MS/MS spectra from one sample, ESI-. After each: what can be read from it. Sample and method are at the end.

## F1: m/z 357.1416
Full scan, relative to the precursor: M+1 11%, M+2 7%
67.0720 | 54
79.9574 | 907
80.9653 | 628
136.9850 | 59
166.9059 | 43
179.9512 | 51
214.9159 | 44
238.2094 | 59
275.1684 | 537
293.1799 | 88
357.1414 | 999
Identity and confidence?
Ion formula C14H29O6S2-; adduct and structure open. Retention time: 4.3 min. Energy setting: 77.
Fragment ions: 80.9653 HO3S-; 275.1684 C14H27O3S- loss of H2O3S; 293.1799 C14H29O4S- loss of O2S; 357.1414 C14H29O6S2- precursor

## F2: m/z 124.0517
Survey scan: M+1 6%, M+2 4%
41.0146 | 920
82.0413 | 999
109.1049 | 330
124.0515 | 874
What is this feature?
Ion C5H6N3O-, likely [M-H]- of C5H7N3O; structure open. Retention time: 4.3 min. Energy setting: 77.
Fragment ions: 82.0413 C3H4N3- loss of C2H2O; 124.0515 C5H6N3O- precursor

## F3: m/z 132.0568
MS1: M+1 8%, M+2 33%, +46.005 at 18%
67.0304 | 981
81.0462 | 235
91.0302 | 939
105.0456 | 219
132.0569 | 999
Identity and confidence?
Ion C7H6N3-, likely [M-H]- of C7H7N3; structure open. Retention time: 4.3 min. Energy setting: 77.
Fragment ions: 67.0304 C3H3N2- loss of C4H3N; 91.0302 C5H3N2- loss of C2H3N; 105.0456 C6H5N2- loss of HCN; 132.0569 C7H6N3- precursor
Possible structures for C7H7N3 [M-H]- (probability): imidazo[1,2-a]pyridin-5-amine, Nc1cccc2nccn12, p=0.09; 1-(1H-pyrrol-2-yl)imidazole, c1c[nH]c(-n2ccnc2)c1, p=0.08; 1-(1H-pyrrol-3-yl)imidazole, c1cn(-c2cc[nH]c2)cn1, p=0.03; not listed, p=0.80

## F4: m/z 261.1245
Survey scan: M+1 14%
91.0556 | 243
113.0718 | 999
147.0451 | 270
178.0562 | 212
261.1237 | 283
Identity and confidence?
Ion formula C14H17N2O3-; adduct and structure open. Likely class: Carboxylic acids and derivatives. Retention time: 4.3 min. Energy setting: 77.
Fragment ions: 91.0556 C7H7-; 113.0718 C5H9N2O-; 147.0451 C9H7O2-; 261.1237 C14H17N2O3- precursor

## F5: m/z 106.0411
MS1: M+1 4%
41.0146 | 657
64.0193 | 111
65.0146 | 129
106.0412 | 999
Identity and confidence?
Ion C5H4N3-, likely [M-H]- of C5H5N3; structure open. Retention time: 4.4 min. Energy setting: 77.
Fragment ions: 64.0193 C4H2N- loss of CH2N2; 65.0146 C3HN2- loss of C2H3N; 106.0412 C5H4N3- precursor
Possible structures for C5H5N3 [M-H]- (probability): 5-ethynyl-1H-imidazol-2-amine, C#Cc1cnc(N)[nH]1, p=0.11; CC(CC#N)=NC#N (in silico), p=0.04; not listed, p=0.85

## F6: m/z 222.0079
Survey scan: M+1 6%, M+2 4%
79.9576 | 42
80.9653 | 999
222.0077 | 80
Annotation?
Ion C6H8NO6S-, likely [M-H]- of C6H9NO6S; structure open. Retention time: 4.4 min. Energy setting: 77.
Fragment ions: 80.9653 HO3S-; 222.0077 C6H8NO6S- precursor

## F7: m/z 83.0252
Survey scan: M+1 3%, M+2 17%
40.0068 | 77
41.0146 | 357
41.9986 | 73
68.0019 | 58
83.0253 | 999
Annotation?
Ion C3H3N2O-, likely [M-H]- of C3H4N2O; structure open. Retention time: 4.4 min. Energy setting: 77.
Fragment ions: 41.9986 CNO- loss of C2H3N; 68.0019 C2N2O-•; 83.0253 C3H3N2O- precursor
Possible structures for C3H4N2O [M-H]- (probability): N-cyanoacetamide, CC(=O)NC#N, p=0.43; not listed, p=0.57

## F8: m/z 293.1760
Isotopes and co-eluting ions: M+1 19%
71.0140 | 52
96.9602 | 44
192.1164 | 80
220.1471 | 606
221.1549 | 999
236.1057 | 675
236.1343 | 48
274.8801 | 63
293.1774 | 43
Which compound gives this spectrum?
Not annotated. Retention time: 4.4 min. Energy setting: 77.

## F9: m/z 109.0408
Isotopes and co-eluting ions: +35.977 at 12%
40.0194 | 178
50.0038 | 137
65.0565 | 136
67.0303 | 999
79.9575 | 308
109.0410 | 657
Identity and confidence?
Ion C5H5N2O-, likely [M-H]- of C5H6N2O; structure open. Retention time: 4.4 min. Energy setting: 77.
Fragment ions: 40.0194 C2H2N- loss of C3H3NO; 50.0038 C3N- loss of C2H5NO; 67.0303 C3H3N2- loss of C2H2O; 109.0410 C5H5N2O- precursor
Possible structures for C5H6N2O [M-H]- (probability): 1-Acetylimidazole, CC(=O)n1ccnc1, p=0.30; not listed, p=0.70

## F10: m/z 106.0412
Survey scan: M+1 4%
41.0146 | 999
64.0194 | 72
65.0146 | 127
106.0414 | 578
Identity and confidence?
Ion formula C5H4N3-; adduct and structure open. Retention time: 4.4 min. Energy setting: 77.
Fragment ions: 64.0194 C4H2N- loss of CH2N2; 65.0146 C3HN2- loss of C2H3N; 106.0414 C5H4N3- precursor

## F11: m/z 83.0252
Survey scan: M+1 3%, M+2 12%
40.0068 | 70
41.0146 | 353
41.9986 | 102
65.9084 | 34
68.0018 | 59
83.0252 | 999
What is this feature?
Ion formula C3H3N2O-; adduct and structure open. Retention time: 4.4 min. Energy setting: 77.
Fragment ions: 41.9986 CNO- loss of C2H3N; 68.0018 C2N2O-•; 83.0252 C3H3N2O- precursor

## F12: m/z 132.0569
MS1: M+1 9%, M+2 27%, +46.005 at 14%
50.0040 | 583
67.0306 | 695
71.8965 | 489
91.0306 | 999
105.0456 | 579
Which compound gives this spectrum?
Ion C7H6N3-, likely [M-H]- of C7H7N3; structure open. Retention time: 4.5 min. Energy setting: 77.
Fragment ions: 50.0040 C3N- loss of C4H6N2; 67.0306 C3H3N2- loss of C4H3N; 91.0306 C5H3N2- loss of C2H3N; 105.0456 C6H5N2- loss of HCN
Possible structures for C7H7N3 [M-H]- (probability): 4-(1H-imidazol-5-yl)but-3-enenitrile, N#CCC=Cc1cnc[nH]1, p=0.05; 3-(cyanomethyl)pentanedinitrile, N#CCC(CC#N)CC#N, p=0.05; 1-(1H-pyrrol-2-yl)imidazole, c1c[nH]c(-n2ccnc2)c1, p=0.04; not listed, p=0.86

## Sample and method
Source: Escherichia coli
Instrument: Thermo Orbitrap Exploris 240
Time: 0 h
Strain: clinical isolate
Treatment: untreated growth control
Material: bacterial cell pellet
Project: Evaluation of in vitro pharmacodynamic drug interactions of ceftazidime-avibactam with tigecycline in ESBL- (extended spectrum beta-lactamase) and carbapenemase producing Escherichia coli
